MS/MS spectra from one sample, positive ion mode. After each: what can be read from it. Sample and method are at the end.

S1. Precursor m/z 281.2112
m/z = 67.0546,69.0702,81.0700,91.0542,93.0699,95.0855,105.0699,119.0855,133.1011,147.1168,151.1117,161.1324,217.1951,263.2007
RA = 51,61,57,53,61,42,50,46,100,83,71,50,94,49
annotation = C5H7+,C5H9+,C6H9+,C7H7+,C7H9+,C7H11+,C8H9+,C9H11+,-,-,C10H15O+,-,-,C17H27O2+
Which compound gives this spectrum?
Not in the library, but it fragments like FA 18:3;O offset by -14.0157 = -CH2. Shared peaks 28, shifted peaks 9. Likely C17H28O3, observed as [M+H]+. Probably one CH2 fewer (demethylated form or lower homolog); the site is not known. The formula is firmer than the structure. Eluted at 339 s.

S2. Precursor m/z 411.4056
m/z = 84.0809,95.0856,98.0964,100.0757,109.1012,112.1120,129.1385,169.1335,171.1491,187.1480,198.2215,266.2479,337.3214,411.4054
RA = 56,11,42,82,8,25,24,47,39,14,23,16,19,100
annotation = C5H10N+,C7H11+,C6H12N+,C5H10NO+,C8H13+,C7H14N+,C7H17N2+,C9H17N2O+,C9H19N2O+,C14H19+,C13H28N+,C17H32NO+,C21H41N2O+,C24H51N4O+ (precursor)
What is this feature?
Ion C24H51N4O+, likely [M+H]+ of C24H50N4O; structure open. Confidence 0.94. Eluted at 354 s.
Candidates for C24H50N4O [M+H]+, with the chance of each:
  0.18 8-undecyl-1,5,9,13-tetrazacycloheptadecan-6-one, CCCCCCCCCCCC1CC(=O)NCCCNCCCCNCCCN1
  0.82 not listed

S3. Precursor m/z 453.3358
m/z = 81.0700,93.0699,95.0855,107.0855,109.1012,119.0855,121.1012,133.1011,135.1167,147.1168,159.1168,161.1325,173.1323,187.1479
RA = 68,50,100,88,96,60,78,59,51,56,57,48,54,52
annotation = C6H9+,C7H9+,C7H11+,C8H11+,C8H13+,C9H11+,-,-,-,-,-,-,C13H17+,C14H19+
What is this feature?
[M+H-H2O]+, C30H46O4, CC1(C(=O)O)CCC2(C)CCC3(C)C(=CC(=O)C4C5(C)CCC(O)C(C)(C)C5CCC43C)C2C1, enoxolone [level 2]. Eluted at 352 s.

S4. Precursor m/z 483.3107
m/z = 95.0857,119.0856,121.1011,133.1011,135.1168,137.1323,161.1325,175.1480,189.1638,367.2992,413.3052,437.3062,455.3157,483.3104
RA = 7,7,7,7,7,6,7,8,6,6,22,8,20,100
annotation = C7H11+,C9H11+,-,-,-,C10H17+,-,C13H19+,C14H21+,C26H39O+,C27H41O3+,C29H41O3+,C29H43O4+,C30H43O5+ (precursor)
What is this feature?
Best ion formula, uncertain: C30H43O5+. Confidence 0.84. Eluted at 337 s.

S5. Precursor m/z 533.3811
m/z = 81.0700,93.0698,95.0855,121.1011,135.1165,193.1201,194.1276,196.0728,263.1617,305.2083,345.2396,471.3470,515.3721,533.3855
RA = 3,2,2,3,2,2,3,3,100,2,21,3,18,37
annotation = -,-,-,-,-,-,-,-,C14H24NaO3+,-,C20H34NaO3+,-,C30H52NaO5+,C30H54NaO6+ (precursor)
Identity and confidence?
Ion C30H54NaO6+, likely [M+Na]+ of C30H54O6; structure open. Confidence 0.98. Eluted at 359 s.
Candidates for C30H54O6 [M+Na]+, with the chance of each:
  0.06 CC(C)=CCCC(C)(O)C1CCC(C)(C(O)CCC(O)C2(C)CCC(C(C)(O)CCC=C(C)C)O2)O1
  0.06 CC(C)=CCCC(C)(O)C(O)CCC(C)(O)C1CCC(C2(C)CCC(C(C)(O)CCC=C(C)C)O2)O1
  0.05 Concentricol, CC(=CCCC(C)(O)C(O)CCC(C)=CCCC=C(C)CCC(O)C(C)(O)CCC=C(C)CO)CO
  0.83 not listed

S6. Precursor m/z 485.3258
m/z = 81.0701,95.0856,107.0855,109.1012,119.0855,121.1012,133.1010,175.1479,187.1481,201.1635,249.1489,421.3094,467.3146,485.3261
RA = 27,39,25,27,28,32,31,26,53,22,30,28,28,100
annotation = C6H9+,C7H11+,C8H11+,C8H13+,C9H11+,-,-,C13H19+,C14H19+,C15H21+,C15H21O3+,-,C30H43O4+,C30H45O5+ (precursor)
Which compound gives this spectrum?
Level 3: related to the [M+H-H2O]+ ion of enoxolone, CC1(C(=O)O)CCC2(C)CCC3(C)C(=CC(=O)C4C5(C)CCC(O)C(C)(C)C5CCC43C)C2C1, with +O2 (+31.9898 Da). (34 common, 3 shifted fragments) Ion formula C30H45O5+. Likely change: two more oxygens. The link is tentative. Eluted at 357 s.

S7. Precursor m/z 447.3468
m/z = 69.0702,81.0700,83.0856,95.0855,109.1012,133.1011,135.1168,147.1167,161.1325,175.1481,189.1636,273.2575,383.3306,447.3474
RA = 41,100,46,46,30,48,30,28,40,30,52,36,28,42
annotation = C5H9+,C6H9+,C6H11+,C7H11+,C8H13+,-,-,-,-,C13H19+,C14H21+,C20H33+,C27H43O+,C28H47O4+ (precursor)
Which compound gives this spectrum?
Ion formula C28H47O4+; adduct and structure open. Confidence 1.00. Eluted at 351 s.

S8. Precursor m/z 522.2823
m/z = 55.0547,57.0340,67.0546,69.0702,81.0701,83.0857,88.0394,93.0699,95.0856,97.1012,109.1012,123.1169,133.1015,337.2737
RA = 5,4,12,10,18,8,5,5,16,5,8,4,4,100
annotation = C4H7+,C3H5O+,C5H7+,C5H9+,C6H9+,C6H11+,C3H6NO2+,C7H9+,C7H11+,C7H13+,C8H13+,-,-,C21H37O3+
What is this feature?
Ion formula C24H45NO9P+; adduct and structure open. Confidence 0.99. Eluted at 348 s.

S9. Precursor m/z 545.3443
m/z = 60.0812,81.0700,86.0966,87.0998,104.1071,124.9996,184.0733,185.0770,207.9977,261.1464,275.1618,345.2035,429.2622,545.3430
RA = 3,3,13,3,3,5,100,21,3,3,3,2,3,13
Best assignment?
Unassigned. Eluted at 355 s.

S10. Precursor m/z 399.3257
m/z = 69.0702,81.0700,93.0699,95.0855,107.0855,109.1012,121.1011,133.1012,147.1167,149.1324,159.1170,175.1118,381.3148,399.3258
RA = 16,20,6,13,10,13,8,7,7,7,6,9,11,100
annotation = C5H9+,C6H9+,C7H9+,C7H11+,C8H11+,C8H13+,-,-,-,C11H17+,-,C12H15O+,C27H41O+,C27H43O2+ (precursor)
Annotation?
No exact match. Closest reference: Ergosterol peroxide, CC(C)C(C)C=CC(C)C1CCC2C1(C)CCC1C23C=CC2(CC(O)CCC12C)OO3 ([M+H]+ 429.3363), shifted by -30.0106 (-CH2O). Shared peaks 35, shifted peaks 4. Likely C27H42O2, observed as [M+H]+. The link is tentative. Eluted at 357 s.

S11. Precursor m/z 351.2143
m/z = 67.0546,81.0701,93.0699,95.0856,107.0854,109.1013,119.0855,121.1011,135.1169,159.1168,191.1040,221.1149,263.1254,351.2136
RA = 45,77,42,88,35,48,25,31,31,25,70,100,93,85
annotation = C5H7+,C6H9+,C7H9+,C7H11+,C8H11+,C8H13+,C9H11+,-,-,-,C10H16NaO2+,C11H18NaO3+,C13H20NaO4+,C18H32NaO5+ (precursor)
What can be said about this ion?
Ion formula C18H32NaO5+; adduct and structure open. Another ion of the same compound would help confirm this. Confidence 0.93. Eluted at 353 s.

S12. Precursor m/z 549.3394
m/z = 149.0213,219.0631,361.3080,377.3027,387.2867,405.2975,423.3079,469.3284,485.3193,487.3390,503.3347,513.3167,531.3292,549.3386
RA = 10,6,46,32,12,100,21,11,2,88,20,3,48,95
annotation = C6H6NaO3+,C10H12NaO4+,C22H42NaO2+,C22H42NaO3+,C23H40NaO3+,C23H42NaO4+,C23H44NaO5+,C28H46NaO4+,-,C28H48NaO5+,C28H48NaO6+,-,C29H48NaO7+,C29H50NaO8+ (precursor)
Which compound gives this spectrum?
Ion C29H50NaO8+, likely [M+Na]+ of C29H50O8; structure open. Confidence 0.99. Eluted at 342 s.

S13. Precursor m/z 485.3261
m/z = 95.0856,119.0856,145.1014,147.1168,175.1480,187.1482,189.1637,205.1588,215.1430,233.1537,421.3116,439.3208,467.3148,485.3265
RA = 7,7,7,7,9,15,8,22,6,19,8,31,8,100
annotation = C7H11+,C9H11+,-,-,C13H19+,C14H19+,C14H21+,C14H21O+,C15H19O+,C15H21O2+,-,C29H43O3+,C30H43O4+,C30H45O5+ (precursor)
Best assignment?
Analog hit: Asiatic Acid | CC1CCC2(C(=O)O)CCC3(C)C(=CCC4C5(C)CC(O)C(O)C(C)(CO)C5CCC43C)C2C1C | [M+H-H2O]+ | delta +13.9793 | +O -H2. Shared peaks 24, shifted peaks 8. Ion formula C30H45O5+. Treat the relationship as a lead only. Eluted at 334 s.

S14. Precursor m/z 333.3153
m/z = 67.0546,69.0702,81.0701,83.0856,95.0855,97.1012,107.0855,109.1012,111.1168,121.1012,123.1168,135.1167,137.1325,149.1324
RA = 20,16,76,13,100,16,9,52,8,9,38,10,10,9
annotation = C5H7+,C5H9+,C6H9+,C6H11+,C7H11+,C7H13+,C8H11+,C8H13+,C8H15+,-,-,-,C10H17+,C11H17+
What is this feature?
Ion formula C23H41O+; adduct and structure open. Confidence 0.99. Eluted at 338 s.

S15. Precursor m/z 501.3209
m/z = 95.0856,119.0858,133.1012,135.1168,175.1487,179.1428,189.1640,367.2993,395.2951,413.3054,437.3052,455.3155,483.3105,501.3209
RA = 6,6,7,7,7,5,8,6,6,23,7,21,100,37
annotation = C7H11+,C9H11+,-,-,C13H19+,C12H19O+,C14H21+,C26H39O+,C27H39O2+,C27H41O3+,C29H41O3+,C29H43O4+,C30H43O5+,C30H45O6+ (precursor)
What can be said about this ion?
Ion formula C30H45O6+; adduct and structure open. Confidence 1.00. Eluted at 336 s.

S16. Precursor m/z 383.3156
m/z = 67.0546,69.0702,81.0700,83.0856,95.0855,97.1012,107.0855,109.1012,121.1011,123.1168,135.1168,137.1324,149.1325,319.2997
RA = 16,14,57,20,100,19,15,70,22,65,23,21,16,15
annotation = C5H7+,C5H9+,C6H9+,C6H11+,C7H11+,C7H13+,C8H11+,C8H13+,-,-,-,C10H17+,C11H17+,C22H39O+
Annotation?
Ion formula C23H43O4+; adduct and structure open. Confidence 1.00. Eluted at 343 s.

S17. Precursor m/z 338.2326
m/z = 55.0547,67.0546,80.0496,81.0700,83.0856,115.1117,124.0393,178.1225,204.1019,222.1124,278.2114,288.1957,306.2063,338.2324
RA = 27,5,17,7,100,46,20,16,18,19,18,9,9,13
annotation = C4H7+,C5H7+,C5H6N+,C6H9+,C6H11+,C7H15O+,C6H6NO2+,C11H16NO+,-,C12H16NO3+,C17H28NO2+,C18H26NO2+,C18H28NO3+,C19H32NO4+ (precursor)
Identity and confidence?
Ion C19H32NO4+, likely [M+H]+ of C19H31NO4; structure open. Confidence 0.98. Eluted at 350 s.

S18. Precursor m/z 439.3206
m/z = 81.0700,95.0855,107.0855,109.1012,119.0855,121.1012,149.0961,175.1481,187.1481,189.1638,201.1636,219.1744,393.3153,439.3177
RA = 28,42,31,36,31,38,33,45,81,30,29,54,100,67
annotation = C6H9+,C7H11+,C8H11+,C8H13+,C9H11+,-,-,C13H19+,C14H19+,C14H21+,C15H21+,-,C28H41O+,C29H43O3+ (precursor)
Best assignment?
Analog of 3-Hydroxy-11-ursen-28,13-olide (CC1CCC23CCC4(C)C5(C)CCC6C(C)(C)C(O)CCC6(C)C5C=CC4(OC2=O)C3C1C); mass difference -16.0313, -CH4. (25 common, 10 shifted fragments) Ion C29H43O3+, neutral C29H42O3. The formula is firmer than the structure. Eluted at 350 s.

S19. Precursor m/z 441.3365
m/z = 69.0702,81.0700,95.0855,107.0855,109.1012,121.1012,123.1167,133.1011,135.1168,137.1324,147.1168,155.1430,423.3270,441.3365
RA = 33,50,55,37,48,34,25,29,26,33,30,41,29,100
annotation = C5H9+,C6H9+,C7H11+,C8H11+,C8H13+,-,-,-,-,C10H17+,-,-,C29H43O2+,C29H45O3+ (precursor)
Identity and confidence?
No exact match. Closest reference: 24-oxocholesterol (LMST01010133), CC(C)C(=O)CCC(C)C1CCC2C3CC=C4CC(O)CCC4(C)C3CCC12C ([M+H-H2O]+ 383.3308), shifted by +58.0055 (+C2H2O2). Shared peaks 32, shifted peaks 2. That gives C29H45O3+. Treat the relationship as a lead only. Eluted at 350 s.

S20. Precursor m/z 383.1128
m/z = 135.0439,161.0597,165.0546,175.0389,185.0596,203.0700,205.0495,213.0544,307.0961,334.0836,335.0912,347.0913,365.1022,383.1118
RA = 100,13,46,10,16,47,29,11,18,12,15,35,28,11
annotation = C8H7O2+,C10H9O2+,C9H9O3+,C10H7O3+,C12H9O2+,C12H11O3+,C11H9O4+,C13H9O3+,C19H15O4+,C20H14O5+•,-,C21H15O5+,C21H17O6+,C21H19O7+ (precursor)
Which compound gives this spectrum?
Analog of Kaerophyllin (COc1ccc(C=C2C(=O)OCC2Cc2ccc3c(c2)OCO3)cc1OC); mass difference +13.9793, +O -H2. (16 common, 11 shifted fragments) Likely C21H18O7, observed as [M+H]+. The link is tentative. Eluted at 337 s.

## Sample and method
Source given for the study: environmental samples
Acquired on: Q Exactive
Method: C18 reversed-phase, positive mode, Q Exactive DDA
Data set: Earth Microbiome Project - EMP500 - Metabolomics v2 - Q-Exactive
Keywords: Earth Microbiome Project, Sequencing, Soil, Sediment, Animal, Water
